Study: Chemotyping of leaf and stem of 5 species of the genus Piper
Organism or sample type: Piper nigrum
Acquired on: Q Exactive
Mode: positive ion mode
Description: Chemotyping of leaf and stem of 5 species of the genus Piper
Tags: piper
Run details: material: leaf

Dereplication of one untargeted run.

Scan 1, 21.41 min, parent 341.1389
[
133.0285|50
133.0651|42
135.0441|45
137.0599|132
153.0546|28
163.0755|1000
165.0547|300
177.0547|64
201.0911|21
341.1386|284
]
The ion is C20H21O5+. (p = 1.00).
Assigned peaks: 341.1386 = C20H21O5+ (precursor) | 177.0547 = C10H9O3+ | 165.0547 = C9H9O3+ | 163.0755 = C10H11O2+ | 137.0599 = C8H9O2+ | 135.0441 = C8H7O2+ | 133.0651 = C9H9O+ | 133.0285 = C8H5O2+

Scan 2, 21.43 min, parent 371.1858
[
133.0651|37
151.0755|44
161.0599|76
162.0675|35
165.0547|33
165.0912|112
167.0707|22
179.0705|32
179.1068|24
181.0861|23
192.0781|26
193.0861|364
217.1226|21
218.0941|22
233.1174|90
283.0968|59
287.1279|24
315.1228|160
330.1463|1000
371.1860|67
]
The ion is C22H27O5+. (p = 1.00).
Assigned peaks: 371.1860 = C22H27O5+ (precursor) | 330.1463 = C19H22O5+• | 315.1228 = C18H19O5+ loss of C4H8 | 283.0968 = C17H15O4+ loss of C5H12O | 233.1174 = C14H17O3+ | 193.0861 = C11H13O3+ | 165.0912 = C10H13O2+ | 161.0599 = C10H9O2+ | 151.0755 = C9H11O2+

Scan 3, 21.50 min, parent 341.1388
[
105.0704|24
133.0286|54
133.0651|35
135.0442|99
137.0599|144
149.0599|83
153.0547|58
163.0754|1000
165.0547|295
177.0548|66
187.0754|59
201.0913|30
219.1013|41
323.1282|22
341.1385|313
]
The ion is C20H21O5+. (p = 1.00).
Assigned peaks: 341.1385 = C20H21O5+ (precursor) | 219.1013 = C13H15O3+ | 187.0754 = C12H11O2+ | 177.0548 = C10H9O3+ | 165.0547 = C9H9O3+ | 163.0754 = C10H11O2+ | 153.0547 = C8H9O3+ | 149.0599 = C9H9O2+ | 137.0599 = C8H9O2+ | 135.0442 = C8H7O2+ | 133.0286 = C8H5O2+

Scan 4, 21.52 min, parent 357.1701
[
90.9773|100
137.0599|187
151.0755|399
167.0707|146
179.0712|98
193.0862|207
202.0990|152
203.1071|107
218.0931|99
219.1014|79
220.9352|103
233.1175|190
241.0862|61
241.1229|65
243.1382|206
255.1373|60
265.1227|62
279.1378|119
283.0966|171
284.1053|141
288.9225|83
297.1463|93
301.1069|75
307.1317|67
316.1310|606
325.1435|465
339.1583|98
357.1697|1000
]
The ion is C21H25O5+. (p = 1.00).
Assigned peaks: 357.1697 = C21H25O5+ (precursor) | 325.1435 = C20H21O4+ loss of CH4O | 316.1310 = C18H20O5+• | 301.1069 = C17H17O5+ loss of C4H8 | 284.1053 = C17H16O4+• | 283.0966 = C17H15O4+ loss of C4H10O | 279.1378 = C19H19O2+ loss of C2H6O3 | 265.1227 = C18H17O2+ loss of C3H8O3 | 243.1382 = C16H19O2+ | 241.1229 = C16H17O2+ | 241.0862 = C15H13O3+ | 233.1175 = C14H17O3+ | 219.1014 = C13H15O3+ | 203.1071 = C13H15O2+ | 202.0990 = C13H14O2+• | 193.0862 = C11H13O3+ | 179.0712 = C10H11O3+ | 167.0707 = C9H11O3+ | 151.0755 = C9H11O2+ | 137.0599 = C8H9O2+

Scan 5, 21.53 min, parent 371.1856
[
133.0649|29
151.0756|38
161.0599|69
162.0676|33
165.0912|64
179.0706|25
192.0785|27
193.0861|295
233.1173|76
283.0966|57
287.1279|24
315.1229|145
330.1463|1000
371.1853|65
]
The ion is C22H27O5+. (p = 1.00).
Assigned peaks: 371.1853 = C22H27O5+ (precursor) | 330.1463 = C19H22O5+• | 315.1229 = C18H19O5+ loss of C4H8 | 283.0966 = C17H15O4+ loss of C5H12O | 233.1173 = C14H17O3+ | 193.0861 = C11H13O3+ | 165.0912 = C10H13O2+ | 161.0599 = C10H9O2+

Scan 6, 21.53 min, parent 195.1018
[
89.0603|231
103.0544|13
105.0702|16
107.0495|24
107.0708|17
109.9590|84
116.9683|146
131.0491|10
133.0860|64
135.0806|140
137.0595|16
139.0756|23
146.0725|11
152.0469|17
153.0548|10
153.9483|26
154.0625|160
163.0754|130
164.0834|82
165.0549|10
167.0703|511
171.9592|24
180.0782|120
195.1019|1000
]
The ion is C11H15O3+. Possibly formed in the source. (p = 1.00).
Assigned peaks: 195.1019 = C11H15O3+ (precursor) | 180.0782 = C10H12O3+• | 167.0703 = C9H11O3+ loss of C2H4 | 164.0834 = C10H12O2+• | 163.0754 = C10H11O2+ loss of CH4O | 154.0625 = C8H10O3+• | 139.0756 = C8H11O2+ loss of C3H4O | 135.0806 = C9H11O+ loss of C2H4O2 | 107.0495 = C7H7O+ loss of C4H8O2

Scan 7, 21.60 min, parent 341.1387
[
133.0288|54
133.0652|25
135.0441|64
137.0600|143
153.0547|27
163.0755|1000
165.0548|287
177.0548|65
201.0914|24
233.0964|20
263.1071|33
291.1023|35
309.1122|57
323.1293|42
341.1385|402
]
The ion is C20H21O5+. (p = 1.00).
Assigned peaks: 341.1385 = C20H21O5+ (precursor) | 323.1293 = C20H19O4+ loss of H2O | 309.1122 = C19H17O4+ loss of CH4O | 177.0548 = C10H9O3+ | 165.0548 = C9H9O3+ | 163.0755 = C10H11O2+ | 137.0600 = C8H9O2+ | 135.0441 = C8H7O2+ | 133.0288 = C8H5O2+

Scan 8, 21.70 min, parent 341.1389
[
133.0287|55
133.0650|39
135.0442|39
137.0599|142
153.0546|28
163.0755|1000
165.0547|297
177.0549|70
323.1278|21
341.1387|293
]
The ion is C20H21O5+. (p = 1.00).
Assigned peaks: 341.1387 = C20H21O5+ (precursor) | 177.0549 = C10H9O3+ | 165.0547 = C9H9O3+ | 163.0755 = C10H11O2+ | 137.0599 = C8H9O2+ | 133.0287 = C8H5O2+

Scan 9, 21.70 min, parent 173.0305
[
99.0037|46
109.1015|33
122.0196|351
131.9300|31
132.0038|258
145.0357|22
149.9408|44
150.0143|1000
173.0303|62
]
Unknown.

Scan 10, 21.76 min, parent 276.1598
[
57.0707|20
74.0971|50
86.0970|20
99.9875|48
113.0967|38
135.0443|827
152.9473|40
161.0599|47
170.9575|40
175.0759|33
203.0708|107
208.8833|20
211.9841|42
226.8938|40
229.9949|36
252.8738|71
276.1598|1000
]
The ion is C16H22NO3+. Class: Benzodioxoles. (p = 0.99).
Assigned peaks: 276.1598 = C16H22NO3+ (precursor) | 203.0708 = C12H11O3+ loss of C4H11N | 161.0599 = C10H9O2+ | 135.0443 = C8H7O2+ | 113.0967 = C7H13O+ | 74.0971 = C4H12N+

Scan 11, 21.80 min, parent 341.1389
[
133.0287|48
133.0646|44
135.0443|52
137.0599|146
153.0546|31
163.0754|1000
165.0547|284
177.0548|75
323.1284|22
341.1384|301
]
The ion is C20H21O5+. (p = 1.00).
Assigned peaks: 341.1384 = C20H21O5+ (precursor) | 177.0548 = C10H9O3+ | 165.0547 = C9H9O3+ | 163.0754 = C10H11O2+ | 137.0599 = C8H9O2+ | 135.0443 = C8H7O2+ | 133.0646 = C9H9O+ | 133.0287 = C8H5O2+

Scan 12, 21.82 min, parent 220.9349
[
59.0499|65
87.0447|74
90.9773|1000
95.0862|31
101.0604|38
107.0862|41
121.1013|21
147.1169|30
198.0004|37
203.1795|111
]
Unknown.
